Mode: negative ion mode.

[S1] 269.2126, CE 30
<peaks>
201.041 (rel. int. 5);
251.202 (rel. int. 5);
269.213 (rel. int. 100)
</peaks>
Ion formula C16H29O3-; adduct and structure open. RT 6.2 min.
Peak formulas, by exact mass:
- 251.202 C16H27O2- loss of H2O
- 269.213 precursor

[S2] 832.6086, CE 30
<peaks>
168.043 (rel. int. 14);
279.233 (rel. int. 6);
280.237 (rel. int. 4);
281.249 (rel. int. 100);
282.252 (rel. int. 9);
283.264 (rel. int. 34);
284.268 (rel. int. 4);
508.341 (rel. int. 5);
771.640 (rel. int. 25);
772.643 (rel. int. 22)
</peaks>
Lipid PC 36:1 (C44H86NO8P, [M+HCOO]-); chains and positions are not fixed. RT 6.3 min.
Peak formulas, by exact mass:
- 168.043 C4H11NO4P-
- 279.233 C18H31O2-
- 281.249 C18H33O2-
- 283.264 C18H35O2-
- 508.341 C25H51NO7P-

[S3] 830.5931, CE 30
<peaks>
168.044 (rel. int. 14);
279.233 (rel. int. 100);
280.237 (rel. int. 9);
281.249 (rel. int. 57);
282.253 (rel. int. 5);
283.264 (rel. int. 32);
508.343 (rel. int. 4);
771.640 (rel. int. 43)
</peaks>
Likely formula C44H84NO8P ([M+HCOO]-, ion C45H85NO10P-). Class: Glycerophospholipids. RT 6.3 min.
Peak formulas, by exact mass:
- 168.044 C4H11NO4P-
- 279.233 C18H31O2-
- 281.249 C18H33O2-
- 283.264 C18H35O2-
- 508.343 C25H51NO7P-

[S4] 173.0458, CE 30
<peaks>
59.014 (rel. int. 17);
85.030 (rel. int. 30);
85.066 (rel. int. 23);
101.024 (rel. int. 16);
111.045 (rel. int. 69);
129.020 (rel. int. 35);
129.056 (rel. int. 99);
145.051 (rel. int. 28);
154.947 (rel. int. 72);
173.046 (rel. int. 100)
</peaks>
Likely formula C7H10O5 ([M-H]-, ion C7H9O5-). RT 6.3 min.
Possible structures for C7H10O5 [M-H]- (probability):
- 30% 2-Oxoheptanedioic acid, O=C(O)CCCCC(=O)C(=O)O
- 5% C=C(C(=O)O)C(O)CCC(=O)O (in silico)
- 4% 2-(2-oxoethyl)pentanedioic acid, O=CCC(CCC(=O)O)C(=O)O
- 3% O=C(O)CCC1OC(=O)CC1O (in silico)
- 58% not listed
Peak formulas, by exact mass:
- 59.014 C2H3O2-
- 85.030 C4H5O2- loss of C3H4O3
- 85.066 C5H9O- loss of C2O4
- 101.024 C4H5O3- loss of C3H4O2
- 111.045 C6H7O2- loss of CH2O3
- 129.020 C5H5O4- loss of C2H4O
- 129.056 C6H9O3- loss of CO2
- 145.051 C6H9O4- loss of CO
- 173.046 precursor

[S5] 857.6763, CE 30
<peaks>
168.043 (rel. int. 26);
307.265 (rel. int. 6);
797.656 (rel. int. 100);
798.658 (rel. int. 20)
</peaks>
Fragments are those of a sphingomyelin. Mass fits SM 42:2;O2, C47H93N2O6P, as [M+HCOO]-. RT 6.3 min.
Peak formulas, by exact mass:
- 168.043 C4H11NO4P-
- 307.265 C20H35O2-
- 797.656 C46H90N2O6P- loss of C2H4O2

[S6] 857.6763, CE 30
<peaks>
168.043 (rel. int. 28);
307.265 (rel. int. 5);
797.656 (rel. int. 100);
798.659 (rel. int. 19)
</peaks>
[M+HCOO]- of SM 42:2;O2, C47H93N2O6P (rule-based lipid annotation). RT 6.4 min.
Peak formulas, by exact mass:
- 168.043 C4H11NO4P-
- 307.265 C20H35O2-
- 797.656 C46H90N2O6P- loss of C2H4O2

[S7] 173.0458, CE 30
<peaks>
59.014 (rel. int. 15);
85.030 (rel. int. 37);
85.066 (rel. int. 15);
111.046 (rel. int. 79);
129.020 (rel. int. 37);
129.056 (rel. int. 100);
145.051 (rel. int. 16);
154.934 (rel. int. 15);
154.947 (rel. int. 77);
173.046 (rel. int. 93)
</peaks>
Likely formula C7H10O5 ([M-H]-, ion C7H9O5-). RT 6.4 min.
Possible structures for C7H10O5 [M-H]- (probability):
- 30% 2-Oxoheptanedioic acid, O=C(O)CCCCC(=O)C(=O)O
- 5% C=C(C(=O)O)C(O)CCC(=O)O (in silico)
- 4% 2-(2-oxoethyl)pentanedioic acid, O=CCC(CCC(=O)O)C(=O)O
- 3% O=C(O)CCC1OC(=O)CC1O (in silico)
- 58% not listed
Peak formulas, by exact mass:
- 59.014 C2H3O2-
- 85.030 C4H5O2- loss of C3H4O3
- 85.066 C5H9O- loss of C2O4
- 111.046 C6H7O2- loss of CH2O3
- 129.020 C5H5O4- loss of C2H4O
- 129.056 C6H9O3- loss of CO2
- 145.051 C6H9O4- loss of CO
- 173.046 precursor

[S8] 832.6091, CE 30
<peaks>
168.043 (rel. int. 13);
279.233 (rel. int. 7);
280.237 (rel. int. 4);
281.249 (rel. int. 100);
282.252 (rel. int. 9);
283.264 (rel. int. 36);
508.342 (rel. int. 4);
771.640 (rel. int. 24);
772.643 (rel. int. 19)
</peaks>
Lipid PC 36:1 (C44H86NO8P, [M+HCOO]-); chains and positions are not fixed. RT 6.4 min.
Peak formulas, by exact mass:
- 168.043 C4H11NO4P-
- 279.233 C18H31O2-
- 281.249 C18H33O2-
- 283.264 C18H35O2-
- 508.342 C25H51NO7P-

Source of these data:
Instrument: Thermo Orbitrap Exploris 120
Study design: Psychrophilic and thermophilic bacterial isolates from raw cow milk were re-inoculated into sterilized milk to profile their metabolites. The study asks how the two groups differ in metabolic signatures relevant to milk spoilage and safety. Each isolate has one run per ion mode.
Preparation in this study: Milk culture extracted with methanol and methyl tert-butyl ether, filtered 0.22 um; reversed-phase UHPLC (HSS T3) on Orbitrap, full scan m/z 70-1050, positive and negative ESI; Compound Discoverer.
Treatment: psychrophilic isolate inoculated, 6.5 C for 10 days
Material: sterilized milk culture
Method: negative ion mode
Strain: isolate D73
Group: psychrophile
Title: Community structure and metabolite profiles of psychrophiles and thermophiles in bovine raw milk from arid inland areas
